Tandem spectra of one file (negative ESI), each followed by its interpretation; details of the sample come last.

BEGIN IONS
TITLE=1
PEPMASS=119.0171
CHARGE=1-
45.9488 4
47.0772 5
59.9675 7
60.9753 13 CHOS- loss of C3H6O
76.9701 65 CHO2S- loss of C3H6
97.9688 5
101.0068 11 C4H5OS- loss of H2O
106.8652 7
119.0171 100 C4H7O2S- precursor
END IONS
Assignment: Best ion formula, uncertain: C4H7O2S-. Likely class: Sulfonyls. Confidence 0.51. tR 904 s. CE 77.

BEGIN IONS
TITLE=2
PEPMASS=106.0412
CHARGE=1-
41.0146 65
44.0340 36
65.0149 82 C3HN2- loss of C2H3N
99.0855 37
106.0411 100 C5H4N3- precursor
END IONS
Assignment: Ion C5H4N3-, likely [M-H]- of C5H5N3; structure open. Confidence 0.93. tR 909 s. CE 77.

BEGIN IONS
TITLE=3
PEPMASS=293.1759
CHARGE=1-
71.0138 9 C3H3O2-
96.9606 8
220.1468 50 C14H20O2-•
221.1550 100 C14H21O2- loss of C3H4O2
222.9503 6
236.1059 57 C13H16O4-•
274.8824 9
289.1351 7
END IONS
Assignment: The ion is best explained as C17H25O4-. tR 911 s. CE 77.

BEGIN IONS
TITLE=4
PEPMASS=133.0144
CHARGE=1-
41.0033 4 C2HO- loss of C2H4O4
43.0190 10 C2H3O- loss of C2H2O4
71.0140 52 C3H3O2- loss of CH2O3
72.9931 16 C2HO3- loss of C2H4O2
89.0245 9 C3H5O3- loss of CO2
115.0039 100 C4H3O4- loss of H2O
133.0145 55 C4H5O5- precursor
END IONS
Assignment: Level 2: Malic acid | C4H6O5 | [M-H]- | O=C(O)CC(O)C(=O)O. Class: Organic acids and derivatives / Hydroxy acids and derivatives. tR 904 s. CE 77.

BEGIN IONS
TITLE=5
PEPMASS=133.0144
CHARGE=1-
41.0033 3 C2HO- loss of C2H4O4
43.0190 9 C2H3O- loss of C2H2O4
71.0140 45 C3H3O2- loss of CH2O3
72.9933 12 C2HO3- loss of C2H4O2
89.0244 8 C3H5O3- loss of CO2
115.0039 100 C4H3O4- loss of H2O
133.0145 51 C4H5O5- precursor
END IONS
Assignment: [M-H]-, C4H6O5, O=C(O)CC(O)C(=O)O, Malic acid [level 2]. Belongs to Organic acids and derivatives > Hydroxy acids and derivatives. tR 907 s. CE 77.

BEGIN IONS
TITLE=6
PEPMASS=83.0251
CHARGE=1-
40.0068 7
41.0146 40
41.9985 10 CNO- loss of C2H3N
42.9436 4
68.0018 5 C2N2O-•
83.0252 100 C3H3N2O- precursor
END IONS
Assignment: Ion C3H3N2O-, likely [M-H]- of C3H4N2O; structure open. Confidence 0.97. tR 905 s. CE 77.
Structure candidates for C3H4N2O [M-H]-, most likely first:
  N-cyanoacetamide, CC(=O)NC#N: 0.43
  something else: 0.57

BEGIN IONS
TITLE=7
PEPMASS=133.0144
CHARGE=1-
41.0033 4 C2HO- loss of C2H4O4
43.0190 10 C2H3O- loss of C2H2O4
71.0140 45 C3H3O2- loss of CH2O3
72.9931 11 C2HO3- loss of C2H4O2
89.0247 7 C3H5O3- loss of CO2
115.0039 100 C4H3O4- loss of H2O
133.0145 49 C4H5O5- precursor
END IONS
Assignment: Level 2: Malic acid | C4H6O5 | [M-H]- | O=C(O)CC(O)C(=O)O. (Organic acids and derivatives > Hydroxy acids and derivatives). tR 910 s. CE 77.

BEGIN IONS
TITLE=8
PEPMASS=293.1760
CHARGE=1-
192.1161 15 C12H16O2-•
220.1473 70 C14H20O2-•
221.1550 100 C14H21O2- loss of C3H4O2
236.1059 89 C13H16O4-•
274.8818 23
END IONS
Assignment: Level 4: C17H25O4-. tR 907 s. CE 77.

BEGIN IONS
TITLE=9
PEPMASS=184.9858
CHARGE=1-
48.9629 8
76.9732 8
77.9246 8
78.9591 100 O3P- loss of C3H6O4
96.9696 79 H2O4P- loss of C3H4O3
END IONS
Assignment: Ion C3H6O7P-, likely [M-H]- of C3H7O7P; structure open. Confidence 0.97. tR 910 s. CE 77.
Structure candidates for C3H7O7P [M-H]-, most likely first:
  3-phosphoglyceric acid, O=C(O)C(O)COP(=O)(O)O: 0.11
  2-phosphoglyceric acid, O=C(O)C(CO)OP(=O)(O)O: 0.11
  something else: 0.78

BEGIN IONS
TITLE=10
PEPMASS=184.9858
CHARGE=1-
72.0731 8
78.9592 100 O3P- loss of C3H6O4
96.9695 65 H2O4P- loss of C3H4O3
153.0592 7
END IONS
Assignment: Ion C3H6O7P-, likely [M-H]- of C3H7O7P; structure open. Confidence 0.99. tR 907 s. CE 77.
Structure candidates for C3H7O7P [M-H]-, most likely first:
  3-phosphoglyceric acid, O=C(O)C(O)COP(=O)(O)O: 0.30
  2-phosphoglyceric acid, O=C(O)C(CO)OP(=O)(O)O: 0.25
  phosphono 2,3-dihydroxypropanoate, O=C(OP(=O)(O)O)C(O)CO: 0.07
  something else: 0.38

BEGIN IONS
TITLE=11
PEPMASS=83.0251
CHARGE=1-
40.0067 10
41.0146 40
53.9824 5
68.0016 5 C2N2O-•
83.0252 100 C3H3N2O- precursor
END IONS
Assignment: Ion C3H3N2O-, likely [M-H]- of C3H4N2O; structure open. Confidence 0.99. tR 912 s. CE 77.
Structure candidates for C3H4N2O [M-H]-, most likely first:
  N-cyanoacetamide, CC(=O)NC#N: 0.43
  something else: 0.57

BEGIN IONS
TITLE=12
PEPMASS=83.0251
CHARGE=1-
40.0068 9
41.0146 46
41.9987 8 CNO- loss of C2H3N
44.0393 5
68.0020 7 C2N2O-•
83.0252 100 C3H3N2O- precursor
END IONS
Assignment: Ion C3H3N2O-, likely [M-H]- of C3H4N2O; structure open. Confidence 0.97. tR 909 s. CE 77.
Structure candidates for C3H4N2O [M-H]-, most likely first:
  N-cyanoacetamide, CC(=O)NC#N: 0.43
  something else: 0.57

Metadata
Organism or sample type: Escherichia coli
Mass spectrometer: Thermo Orbitrap Exploris 240
This injection: dose: 4x MIC; strain: clinical isolate; material: bacterial cell pellet; time: 0 h
Data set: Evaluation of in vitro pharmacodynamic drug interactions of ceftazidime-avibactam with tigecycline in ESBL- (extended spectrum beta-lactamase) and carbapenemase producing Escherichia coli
